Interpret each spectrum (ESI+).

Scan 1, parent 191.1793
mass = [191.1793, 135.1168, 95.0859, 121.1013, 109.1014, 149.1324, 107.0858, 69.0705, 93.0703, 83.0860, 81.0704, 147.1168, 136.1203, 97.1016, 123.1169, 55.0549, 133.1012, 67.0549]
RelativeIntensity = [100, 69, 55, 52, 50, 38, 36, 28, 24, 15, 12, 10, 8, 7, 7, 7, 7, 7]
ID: The ion is C14H23+. (p = 1.00). Observed at 10.0 min.
Assigned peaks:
  55.0549 C4H7+
  67.0549 C5H7+
  69.0705 C5H9+
  81.0704 C6H9+
  83.0860 C6H11+
  93.0703 C7H9+ (C7H14 lost)
  95.0859 C7H11+ (C7H12 lost)
  97.1016 C7H13+ (C7H10 lost)
  107.0858 C8H11+ (C6H12 lost)
  109.1014 C8H13+ (C6H10 lost)
  149.1324 C11H17+ (C3H6 lost)
  191.1793 precursor

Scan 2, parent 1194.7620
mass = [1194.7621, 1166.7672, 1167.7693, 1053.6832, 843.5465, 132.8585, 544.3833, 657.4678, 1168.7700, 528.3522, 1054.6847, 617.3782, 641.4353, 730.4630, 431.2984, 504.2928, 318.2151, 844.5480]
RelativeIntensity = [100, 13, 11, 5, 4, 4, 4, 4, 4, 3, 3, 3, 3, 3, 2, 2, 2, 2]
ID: Unassigned. Observed at 10.0 min.

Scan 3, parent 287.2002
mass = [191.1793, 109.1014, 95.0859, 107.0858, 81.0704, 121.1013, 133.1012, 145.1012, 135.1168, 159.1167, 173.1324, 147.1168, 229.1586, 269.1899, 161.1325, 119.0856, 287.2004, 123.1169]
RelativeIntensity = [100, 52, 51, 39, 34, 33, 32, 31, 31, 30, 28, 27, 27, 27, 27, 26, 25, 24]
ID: The ion is C19H27O2+. (p = 1.00). Observed at 10.2 min.
Assigned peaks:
  81.0704 C6H9+
  95.0859 C7H11+
  107.0858 C8H11+
  109.1014 C8H13+
  119.0856 C9H11+
  161.1325 C12H17+
  191.1793 C14H23+ (C5H4O2 lost)
  229.1586 C16H21O+ (C3H6O lost)
  269.1899 C19H25O+ (H2O lost)
  287.2004 precursor

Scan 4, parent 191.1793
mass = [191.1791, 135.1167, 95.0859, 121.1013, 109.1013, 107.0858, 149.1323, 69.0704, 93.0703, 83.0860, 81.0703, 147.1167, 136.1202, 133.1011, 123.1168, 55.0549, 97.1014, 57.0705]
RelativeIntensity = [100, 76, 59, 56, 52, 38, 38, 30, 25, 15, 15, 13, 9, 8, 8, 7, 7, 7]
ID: The ion is C14H23+. (p = 1.00). Observed at 9.9 min.
Assigned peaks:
  55.0549 C4H7+
  57.0705 C4H9+
  69.0704 C5H9+
  81.0703 C6H9+
  83.0860 C6H11+
  93.0703 C7H9+ (C7H14 lost)
  95.0859 C7H11+ (C7H12 lost)
  97.1014 C7H13+ (C7H10 lost)
  107.0858 C8H11+ (C6H12 lost)
  109.1013 C8H13+ (C6H10 lost)
  149.1323 C11H17+ (C3H6 lost)
  191.1791 precursor

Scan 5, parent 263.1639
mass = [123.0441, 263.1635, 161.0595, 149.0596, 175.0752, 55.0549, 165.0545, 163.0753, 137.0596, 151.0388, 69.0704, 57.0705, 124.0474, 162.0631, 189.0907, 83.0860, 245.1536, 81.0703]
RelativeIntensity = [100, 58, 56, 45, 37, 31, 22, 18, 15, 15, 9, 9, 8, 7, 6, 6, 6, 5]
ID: The ion is C16H23O3+. (p = 1.00). Observed at 10.1 min.
Assigned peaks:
  55.0549 C4H7+
  57.0705 C4H9+
  69.0704 C5H9+
  81.0703 C6H9+
  83.0860 C6H11+
  123.0441 C7H7O2+
  137.0596 C8H9O2+
  149.0596 C9H9O2+
  151.0388 C8H7O3+
  161.0595 C10H9O2+
  163.0753 C10H11O2+
  165.0545 C9H9O3+ (C7H14 lost)
  175.0752 C11H11O2+ (C5H12O lost)
  189.0907 C12H13O2+ (C4H10O lost)
  245.1536 C16H21O2+ (H2O lost)
  263.1635 precursor

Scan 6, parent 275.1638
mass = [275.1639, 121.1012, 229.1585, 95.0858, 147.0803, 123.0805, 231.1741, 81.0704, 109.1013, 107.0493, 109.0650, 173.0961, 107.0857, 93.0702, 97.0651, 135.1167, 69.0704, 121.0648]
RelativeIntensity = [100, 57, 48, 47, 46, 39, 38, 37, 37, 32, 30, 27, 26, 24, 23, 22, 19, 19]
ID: The ion is C17H23O3+. (p = 1.00). Observed at 9.9 min.
Assigned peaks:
  69.0704 C5H9+
  81.0704 C6H9+
  93.0702 C7H9+
  95.0858 C7H11+
  97.0651 C6H9O+
  107.0493 C7H7O+
  107.0857 C8H11+
  109.0650 C7H9O+
  109.1013 C8H13+
  121.0648 C8H9O+
  123.0805 C8H11O+
  147.0803 C10H11O+
  173.0961 C12H13O+
  229.1585 C16H21O+ (CH2O2 lost)
  231.1741 C16H23O+ (CO2 lost)
  275.1639 precursor

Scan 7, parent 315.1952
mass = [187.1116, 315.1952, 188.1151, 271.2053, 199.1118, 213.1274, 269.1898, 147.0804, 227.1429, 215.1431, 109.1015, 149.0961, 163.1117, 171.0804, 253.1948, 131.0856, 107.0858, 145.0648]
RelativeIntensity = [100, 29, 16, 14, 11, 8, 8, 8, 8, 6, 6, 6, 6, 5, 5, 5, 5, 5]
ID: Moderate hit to 1,4a-dimethyl-9-oxo-7-propan-2-yl-3,4,10,10a-tetrahydro-2H-phenanthrene-1-carboxylic acid, C12CC(=O)c3cc(C(C)C)ccc3C1(C)CCCC2(C)C(=O)O; C20H26O3 as [M+H]+. The formula is firmer than the structure. Class: Lipids and lipid-like molecules / Prenol lipids. Observed at 10.3 min.
Assigned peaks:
  107.0858 C8H11+
  145.0648 C10H9O+
  147.0804 C10H11O+
  163.1117 C11H15O+
  171.0804 C12H11O+
  187.1116 C13H15O+
  199.1118 C14H15O+
  213.1274 C15H17O+
  215.1431 C15H19O+
  227.1429 C16H19O+ (C4H8O2 lost)
  253.1948 C19H25+ (CH2O3 lost)
  269.1898 C19H25O+ (CH2O2 lost)
  271.2053 C19H27O+ (CO2 lost)
  315.1952 precursor

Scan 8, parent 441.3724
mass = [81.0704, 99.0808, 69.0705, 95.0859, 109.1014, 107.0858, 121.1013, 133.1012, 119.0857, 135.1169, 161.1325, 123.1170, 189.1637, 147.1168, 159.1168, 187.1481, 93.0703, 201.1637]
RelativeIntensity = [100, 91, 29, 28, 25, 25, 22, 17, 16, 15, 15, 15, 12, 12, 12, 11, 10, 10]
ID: The ion is C30H49O2+. Class: Prenol lipids. (p = 1.00). Observed at 10.0 min.
Assigned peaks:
  69.0705 C5H9+
  81.0704 C6H9+
  93.0703 C7H9+
  95.0859 C7H11+
  99.0808 C6H11O+
  107.0858 C8H11+
  109.1014 C8H13+
  119.0857 C9H11+
  161.1325 C12H17+
  187.1481 C14H19+
  189.1637 C14H21+
  201.1637 C15H21+

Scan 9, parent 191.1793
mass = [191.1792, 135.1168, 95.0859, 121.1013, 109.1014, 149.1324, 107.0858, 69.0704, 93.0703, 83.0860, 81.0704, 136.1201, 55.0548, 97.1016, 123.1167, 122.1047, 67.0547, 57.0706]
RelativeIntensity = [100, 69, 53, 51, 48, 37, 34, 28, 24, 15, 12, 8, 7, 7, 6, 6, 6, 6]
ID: The ion is C14H23+. (p = 1.00). Observed at 10.5 min.
Assigned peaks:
  55.0548 C4H7+
  57.0706 C4H9+
  67.0547 C5H7+
  69.0704 C5H9+
  81.0704 C6H9+
  83.0860 C6H11+
  93.0703 C7H9+ (C7H14 lost)
  95.0859 C7H11+ (C7H12 lost)
  97.1016 C7H13+ (C7H10 lost)
  107.0858 C8H11+ (C6H12 lost)
  109.1014 C8H13+ (C6H10 lost)
  149.1324 C11H17+ (C3H6 lost)
  191.1792 precursor

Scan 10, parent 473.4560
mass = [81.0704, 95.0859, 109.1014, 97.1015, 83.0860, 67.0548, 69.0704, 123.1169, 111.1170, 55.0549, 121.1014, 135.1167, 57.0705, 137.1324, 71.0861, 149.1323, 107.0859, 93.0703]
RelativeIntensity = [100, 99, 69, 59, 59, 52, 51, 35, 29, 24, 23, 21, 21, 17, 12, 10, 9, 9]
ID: Likely formula C29H60O4 ([M+H]+, ion C29H61O4+). Class: Fatty Acyls. (p = 0.96). Observed at 9.9 min.
Assigned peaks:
  55.0549 C4H7+
  57.0705 C4H9+
  67.0548 C5H7+
  69.0704 C5H9+
  71.0861 C5H11+
  81.0704 C6H9+
  83.0860 C6H11+
  93.0703 C7H9+
  95.0859 C7H11+
  97.1015 C7H13+
  107.0859 C8H11+
  109.1014 C8H13+
  111.1170 C8H15+
  137.1324 C10H17+
  149.1323 C11H17+

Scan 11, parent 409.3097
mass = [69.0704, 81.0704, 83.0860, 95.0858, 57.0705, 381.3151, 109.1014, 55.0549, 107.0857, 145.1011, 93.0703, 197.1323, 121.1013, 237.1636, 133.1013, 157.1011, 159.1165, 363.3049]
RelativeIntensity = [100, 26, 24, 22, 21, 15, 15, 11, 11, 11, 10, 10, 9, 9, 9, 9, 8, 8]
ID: The ion is C28H41O2+. (p = 1.00). Observed at 10.1 min.
Assigned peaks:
  55.0549 C4H7+
  57.0705 C4H9+
  69.0704 C5H9+
  81.0704 C6H9+
  83.0860 C6H11+
  93.0703 C7H9+
  95.0858 C7H11+
  107.0857 C8H11+
  109.1014 C8H13+
  197.1323 C15H17+
  237.1636 C18H21+
  363.3049 C27H39+ (CH2O2 lost)
  381.3151 C27H41O+ (CO lost)

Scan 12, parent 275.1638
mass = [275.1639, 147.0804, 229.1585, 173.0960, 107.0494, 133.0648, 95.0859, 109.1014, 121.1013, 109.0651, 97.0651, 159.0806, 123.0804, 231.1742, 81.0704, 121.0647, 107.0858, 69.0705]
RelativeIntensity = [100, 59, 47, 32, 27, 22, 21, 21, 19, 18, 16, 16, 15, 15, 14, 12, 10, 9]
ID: The ion is C17H23O3+. Class: Prenol lipids. (p = 1.00). Observed at 9.9 min.
Assigned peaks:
  69.0705 C5H9+
  81.0704 C6H9+
  95.0859 C7H11+
  97.0651 C6H9O+
  107.0494 C7H7O+
  107.0858 C8H11+
  109.0651 C7H9O+
  109.1014 C8H13+
  121.0647 C8H9O+
  123.0804 C8H11O+
  133.0648 C9H9O+
  147.0804 C10H11O+
  159.0806 C11H11O+
  173.0960 C12H13O+
  229.1585 C16H21O+ (CH2O2 lost)
  231.1742 C16H23O+ (CO2 lost)
  275.1639 precursor

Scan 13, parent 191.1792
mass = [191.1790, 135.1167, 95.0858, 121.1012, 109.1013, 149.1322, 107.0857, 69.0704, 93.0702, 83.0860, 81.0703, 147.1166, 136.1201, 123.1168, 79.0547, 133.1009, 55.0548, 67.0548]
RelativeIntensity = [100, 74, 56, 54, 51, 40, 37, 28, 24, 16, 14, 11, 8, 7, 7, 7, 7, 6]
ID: The ion is C14H23+. (p = 1.00). Observed at 9.8 min.
Assigned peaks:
  55.0548 C4H7+
  67.0548 C5H7+
  69.0704 C5H9+
  79.0547 C6H7+
  81.0703 C6H9+
  83.0860 C6H11+
  93.0702 C7H9+ (C7H14 lost)
  95.0858 C7H11+ (C7H12 lost)
  107.0857 C8H11+ (C6H12 lost)
  109.1013 C8H13+ (C6H10 lost)
  149.1322 C11H17+ (C3H6 lost)
  191.1790 precursor

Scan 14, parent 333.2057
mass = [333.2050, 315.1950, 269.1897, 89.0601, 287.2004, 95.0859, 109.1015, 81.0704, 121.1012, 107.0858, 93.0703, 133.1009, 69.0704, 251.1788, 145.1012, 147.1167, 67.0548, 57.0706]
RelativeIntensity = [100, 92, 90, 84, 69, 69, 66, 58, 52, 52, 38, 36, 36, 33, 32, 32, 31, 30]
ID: Likely formula C20H28O4 ([M+H]+, ion C20H29O4+). (p = 0.95). Observed at 9.9 min.
Candidates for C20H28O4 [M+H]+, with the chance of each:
  C=C1C(=O)C23CCC4C(C)(C(=O)O)CCCC4(C)C2CCC1(O)C3 6%
  CC(C)(O)c1ccc2c(c1)C(O)CC1C(C)(C(=O)O)CCCC21C 6%
  9-Hydroxy-15-oxokaur-16-en-19-oic acid, C=C1C(=O)C23CCC4C(C)(C(=O)O)CCCC4(C)C2(O)CCC1C3 6%
  C=C1C(=O)C23CCC4C(C)(C(=O)O)CCCC4(C)C2C(O)CC1C3 4%
  CC1(C(=O)O)CCCC2(C)C3CCC4(O)CC3(C=C4C=O)CCC12 3%
  something else 75%
Assigned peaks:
  57.0706 C4H9+
  67.0548 C5H7+
  69.0704 C5H9+
  81.0704 C6H9+
  93.0703 C7H9+
  95.0859 C7H11+
  107.0858 C8H11+
  109.1015 C8H13+
  251.1788 C19H23+ (CH6O4 lost)
  269.1897 C19H25O+ (CH2O2 + H2O lost)
  287.2004 C19H27O2+ (CH2O2 lost)
  315.1950 C20H27O3+ (H2O lost)
  333.2050 precursor

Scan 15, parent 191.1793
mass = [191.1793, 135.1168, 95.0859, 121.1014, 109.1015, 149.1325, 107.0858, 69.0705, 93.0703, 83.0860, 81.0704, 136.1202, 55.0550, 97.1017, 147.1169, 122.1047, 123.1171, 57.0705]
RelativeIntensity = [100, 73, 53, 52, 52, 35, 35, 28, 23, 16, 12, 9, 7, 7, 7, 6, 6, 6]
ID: The ion is C14H23+. (p = 1.00). Observed at 10.3 min.
Assigned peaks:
  55.0550 C4H7+
  57.0705 C4H9+
  69.0705 C5H9+
  81.0704 C6H9+
  83.0860 C6H11+
  93.0703 C7H9+ (C7H14 lost)
  95.0859 C7H11+ (C7H12 lost)
  97.1017 C7H13+ (C7H10 lost)
  107.0858 C8H11+ (C6H12 lost)
  109.1015 C8H13+ (C6H10 lost)
  149.1325 C11H17+ (C3H6 lost)
  191.1793 precursor

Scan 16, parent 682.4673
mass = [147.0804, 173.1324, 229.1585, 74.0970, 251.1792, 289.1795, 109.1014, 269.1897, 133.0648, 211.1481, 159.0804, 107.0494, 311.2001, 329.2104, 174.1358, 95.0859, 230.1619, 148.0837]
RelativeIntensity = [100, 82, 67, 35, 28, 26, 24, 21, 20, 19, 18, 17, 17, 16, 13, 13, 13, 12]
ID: The ion is C41H64NO7+. (p = 0.94). Observed at 10.4 min.
Assigned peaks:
  95.0859 C7H11+
  107.0494 C7H7O+
  109.1014 C8H13+
  133.0648 C9H9O+
  147.0804 C10H11O+
  159.0804 C11H11O+
  211.1481 C16H19+
  229.1585 C16H21O+
  251.1792 C19H23+
  269.1897 C19H25O+
  289.1795 C18H25O3+
  311.2001 C21H27O2+

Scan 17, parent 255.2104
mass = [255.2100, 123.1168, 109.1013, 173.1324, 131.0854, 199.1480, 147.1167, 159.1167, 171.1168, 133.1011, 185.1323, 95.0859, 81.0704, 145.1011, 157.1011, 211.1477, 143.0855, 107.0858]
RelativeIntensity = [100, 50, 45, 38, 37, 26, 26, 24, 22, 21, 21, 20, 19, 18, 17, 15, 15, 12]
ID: The ion is C19H27+. (p = 1.00). Observed at 9.8 min.
Assigned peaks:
  81.0704 C6H9+
  95.0859 C7H11+
  107.0858 C8H11+
  109.1013 C8H13+
  143.0855 C11H11+
  185.1323 C14H17+ (C5H10 lost)
  199.1480 C15H19+ (C4H8 lost)
  211.1477 C16H19+ (C3H8 lost)
  255.2100 precursor

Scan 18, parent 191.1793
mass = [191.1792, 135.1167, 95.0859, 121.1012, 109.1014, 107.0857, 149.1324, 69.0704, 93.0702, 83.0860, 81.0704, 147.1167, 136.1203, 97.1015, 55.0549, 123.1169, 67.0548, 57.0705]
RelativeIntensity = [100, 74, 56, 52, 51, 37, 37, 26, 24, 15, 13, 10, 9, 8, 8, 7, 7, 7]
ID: The ion is C14H23+. (p = 1.00). Observed at 10.2 min.
Assigned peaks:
  55.0549 C4H7+
  57.0705 C4H9+
  67.0548 C5H7+
  69.0704 C5H9+
  81.0704 C6H9+
  83.0860 C6H11+
  93.0702 C7H9+ (C7H14 lost)
  95.0859 C7H11+ (C7H12 lost)
  97.1015 C7H13+ (C7H10 lost)
  107.0857 C8H11+ (C6H12 lost)
  109.1014 C8H13+ (C6H10 lost)
  149.1324 C11H17+ (C3H6 lost)
  191.1792 precursor

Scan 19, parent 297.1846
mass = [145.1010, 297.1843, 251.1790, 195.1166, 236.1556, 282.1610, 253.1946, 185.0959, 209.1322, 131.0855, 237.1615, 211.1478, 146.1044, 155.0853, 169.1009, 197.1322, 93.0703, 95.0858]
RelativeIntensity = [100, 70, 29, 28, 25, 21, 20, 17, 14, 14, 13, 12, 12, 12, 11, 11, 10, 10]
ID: The ion is C20H25O2+. Class: Prenol lipids. (p = 1.00). Observed at 9.9 min.
Assigned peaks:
  93.0703 C7H9+
  95.0858 C7H11+
  155.0853 C12H11+
  169.1009 C13H13+
  185.0959 C13H13O+
  195.1166 C15H15+
  197.1322 C15H17+
  209.1322 C16H17+ (C4H8O2 lost)
  211.1478 C16H19+ (C4H6O2 lost)
  236.1556 C18H20+•
  251.1790 C19H23+ (CH2O2 lost)
  253.1946 C19H25+ (CO2 lost)
  282.1610 C19H22O2+•
  297.1843 precursor

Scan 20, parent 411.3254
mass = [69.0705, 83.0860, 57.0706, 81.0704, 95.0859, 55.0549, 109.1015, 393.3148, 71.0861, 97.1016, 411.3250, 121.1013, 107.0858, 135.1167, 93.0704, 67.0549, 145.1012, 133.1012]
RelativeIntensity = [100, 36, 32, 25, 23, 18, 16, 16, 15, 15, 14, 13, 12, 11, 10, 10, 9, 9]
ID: The ion is C28H43O2+. Class: Steroids and steroid derivatives. (p = 1.00). Observed at 10.1 min.
Assigned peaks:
  55.0549 C4H7+
  57.0706 C4H9+
  67.0549 C5H7+
  69.0705 C5H9+
  71.0861 C5H11+
  81.0704 C6H9+
  83.0860 C6H11+
  93.0704 C7H9+
  95.0859 C7H11+
  97.1016 C7H13+
  107.0858 C8H11+
  109.1015 C8H13+
  393.3148 C28H41O+ (H2O lost)
  411.3250 precursor

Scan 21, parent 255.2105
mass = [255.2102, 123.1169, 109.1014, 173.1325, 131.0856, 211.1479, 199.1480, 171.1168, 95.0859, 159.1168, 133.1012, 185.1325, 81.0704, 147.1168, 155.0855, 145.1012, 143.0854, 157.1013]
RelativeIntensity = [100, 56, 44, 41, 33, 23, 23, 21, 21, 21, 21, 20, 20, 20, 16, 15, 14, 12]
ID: The ion is C19H27+. (p = 1.00). Observed at 9.9 min.
Assigned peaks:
  81.0704 C6H9+
  95.0859 C7H11+
  109.1014 C8H13+
  143.0854 C11H11+
  155.0855 C12H11+
  185.1325 C14H17+ (C5H10 lost)
  199.1480 C15H19+ (C4H8 lost)
  211.1479 C16H19+ (C3H8 lost)
  255.2102 precursor

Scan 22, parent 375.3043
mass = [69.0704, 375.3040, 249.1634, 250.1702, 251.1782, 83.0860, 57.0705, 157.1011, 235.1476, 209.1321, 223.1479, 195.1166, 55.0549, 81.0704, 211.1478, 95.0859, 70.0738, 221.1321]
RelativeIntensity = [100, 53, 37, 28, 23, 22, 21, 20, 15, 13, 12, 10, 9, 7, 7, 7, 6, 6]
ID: The ion is C28H39+. (p = 1.00). Observed at 10.2 min.
Assigned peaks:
  55.0549 C4H7+
  57.0705 C4H9+
  69.0704 C5H9+
  81.0704 C6H9+
  83.0860 C6H11+
  95.0859 C7H11+
  195.1166 C15H15+
  209.1321 C16H17+
  211.1478 C16H19+
  221.1321 C17H17+
  223.1479 C17H19+
  235.1476 C18H19+
  249.1634 C19H21+
  375.3040 precursor

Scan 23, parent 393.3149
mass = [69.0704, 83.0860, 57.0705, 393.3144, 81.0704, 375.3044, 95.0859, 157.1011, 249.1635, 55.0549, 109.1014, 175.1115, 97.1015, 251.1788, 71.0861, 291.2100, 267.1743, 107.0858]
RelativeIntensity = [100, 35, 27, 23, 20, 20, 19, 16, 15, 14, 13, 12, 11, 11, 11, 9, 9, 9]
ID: The ion is C28H41O+. Class: Steroids and steroid derivatives. (p = 1.00). Observed at 10.2 min.
Assigned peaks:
  55.0549 C4H7+
  57.0705 C4H9+
  69.0704 C5H9+
  71.0861 C5H11+
  81.0704 C6H9+
  83.0860 C6H11+
  95.0859 C7H11+
  97.1015 C7H13+
  107.0858 C8H11+
  109.1014 C8H13+
  175.1115 C12H15O+
  249.1635 C19H21+
  251.1788 C19H23+
  267.1743 C19H23O+
  375.3044 C28H39+ (H2O lost)
  393.3144 precursor

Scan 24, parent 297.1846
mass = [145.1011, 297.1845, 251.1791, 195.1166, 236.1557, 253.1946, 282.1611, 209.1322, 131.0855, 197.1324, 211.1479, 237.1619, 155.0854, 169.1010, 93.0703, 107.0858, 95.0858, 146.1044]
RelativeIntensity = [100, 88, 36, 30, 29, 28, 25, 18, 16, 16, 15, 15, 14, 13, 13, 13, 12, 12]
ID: The ion is C20H25O2+. Class: Prenol lipids. (p = 1.00). Observed at 10.3 min.
Assigned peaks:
  93.0703 C7H9+
  95.0858 C7H11+
  107.0858 C8H11+
  155.0854 C12H11+
  169.1010 C13H13+
  195.1166 C15H15+
  197.1324 C15H17+
  209.1322 C16H17+ (C4H8O2 lost)
  211.1479 C16H19+ (C4H6O2 lost)
  236.1557 C18H20+•
  251.1791 C19H23+ (CH2O2 lost)
  253.1946 C19H25+ (CO2 lost)
  282.1611 C19H22O2+•
  297.1845 precursor

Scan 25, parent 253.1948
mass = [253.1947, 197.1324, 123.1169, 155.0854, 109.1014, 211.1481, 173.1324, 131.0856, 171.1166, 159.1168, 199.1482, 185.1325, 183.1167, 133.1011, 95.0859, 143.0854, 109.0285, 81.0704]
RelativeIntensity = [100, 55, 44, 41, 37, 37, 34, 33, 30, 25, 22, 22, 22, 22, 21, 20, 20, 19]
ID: The ion is C19H25+. (p = 1.00). Observed at 10.0 min.
Assigned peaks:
  81.0704 C6H9+
  95.0859 C7H11+
  109.1014 C8H13+
  143.0854 C11H11+
  155.0854 C12H11+ (C7H14 lost)
  183.1167 C14H15+ (C5H10 lost)
  185.1325 C14H17+ (C5H8 lost)
  197.1324 C15H17+ (C4H8 lost)
  199.1482 C15H19+ (C4H6 lost)
  211.1481 C16H19+ (C3H6 lost)
  253.1947 precursor

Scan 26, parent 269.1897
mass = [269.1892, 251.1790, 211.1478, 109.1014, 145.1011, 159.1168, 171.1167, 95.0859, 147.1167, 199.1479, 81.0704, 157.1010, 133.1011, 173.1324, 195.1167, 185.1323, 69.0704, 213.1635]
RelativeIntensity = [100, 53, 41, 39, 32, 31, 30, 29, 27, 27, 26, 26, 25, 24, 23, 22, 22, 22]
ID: The ion is C19H25O+. (p = 1.00). Observed at 10.2 min.
Assigned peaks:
  69.0704 C5H9+
  81.0704 C6H9+
  95.0859 C7H11+
  109.1014 C8H13+
  185.1323 C14H17+ (C5H8O lost)
  195.1167 C15H15+ (C4H10O lost)
  199.1479 C15H19+ (C4H6O lost)
  211.1478 C16H19+ (C3H6O lost)
  213.1635 C16H21+ (C3H4O lost)
  251.1790 C19H23+ (H2O lost)
  269.1892 precursor

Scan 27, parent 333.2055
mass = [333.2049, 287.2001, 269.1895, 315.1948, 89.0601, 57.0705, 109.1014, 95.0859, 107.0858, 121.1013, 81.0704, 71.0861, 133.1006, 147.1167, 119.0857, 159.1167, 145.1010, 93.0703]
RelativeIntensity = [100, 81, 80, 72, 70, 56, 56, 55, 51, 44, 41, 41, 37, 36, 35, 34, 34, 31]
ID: The ion is C20H29O4+. (p = 1.00). Observed at 9.8 min.
Assigned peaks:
  57.0705 C4H9+
  71.0861 C5H11+
  81.0704 C6H9+
  93.0703 C7H9+
  95.0859 C7H11+
  107.0858 C8H11+
  109.1014 C8H13+
  119.0857 C9H11+
  269.1895 C19H25O+ (CH2O2 + H2O lost)
  287.2001 C19H27O2+ (CH2O2 lost)
  333.2049 precursor

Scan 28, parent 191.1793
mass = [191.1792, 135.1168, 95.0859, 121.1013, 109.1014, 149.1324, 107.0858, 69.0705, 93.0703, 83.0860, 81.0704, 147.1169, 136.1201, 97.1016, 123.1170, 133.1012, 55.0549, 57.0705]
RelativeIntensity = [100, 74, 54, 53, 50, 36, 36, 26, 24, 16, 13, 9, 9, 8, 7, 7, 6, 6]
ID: The ion is C14H23+. (p = 1.00). Observed at 10.1 min.
Assigned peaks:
  55.0549 C4H7+
  57.0705 C4H9+
  69.0705 C5H9+
  81.0704 C6H9+
  83.0860 C6H11+
  93.0703 C7H9+ (C7H14 lost)
  95.0859 C7H11+ (C7H12 lost)
  97.1016 C7H13+ (C7H10 lost)
  107.0858 C8H11+ (C6H12 lost)
  109.1014 C8H13+ (C6H10 lost)
  149.1324 C11H17+ (C3H6 lost)
  191.1792 precursor

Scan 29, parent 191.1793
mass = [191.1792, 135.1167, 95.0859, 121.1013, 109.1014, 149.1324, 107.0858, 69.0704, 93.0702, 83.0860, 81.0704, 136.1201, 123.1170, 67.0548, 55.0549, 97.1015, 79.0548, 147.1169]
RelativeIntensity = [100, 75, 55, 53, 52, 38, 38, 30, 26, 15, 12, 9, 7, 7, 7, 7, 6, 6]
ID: The ion is C14H23+. (p = 1.00). Observed at 10.4 min.
Assigned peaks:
  55.0549 C4H7+
  67.0548 C5H7+
  69.0704 C5H9+
  79.0548 C6H7+
  81.0704 C6H9+
  83.0860 C6H11+
  93.0702 C7H9+ (C7H14 lost)
  95.0859 C7H11+ (C7H12 lost)
  97.1015 C7H13+ (C7H10 lost)
  107.0858 C8H11+ (C6H12 lost)
  109.1014 C8H13+ (C6H10 lost)
  149.1324 C11H17+ (C3H6 lost)
  191.1792 precursor

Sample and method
Source given for the study: environmental samples
MS platform: Q Exactive HF
Preparation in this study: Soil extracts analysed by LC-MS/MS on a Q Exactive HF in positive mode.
Material: forest soil
Setting: forest
Method: positive mode LC-MS/MS, Q Exactive HF
Project: Tuebingen Forest Soil Meta-Metabolome
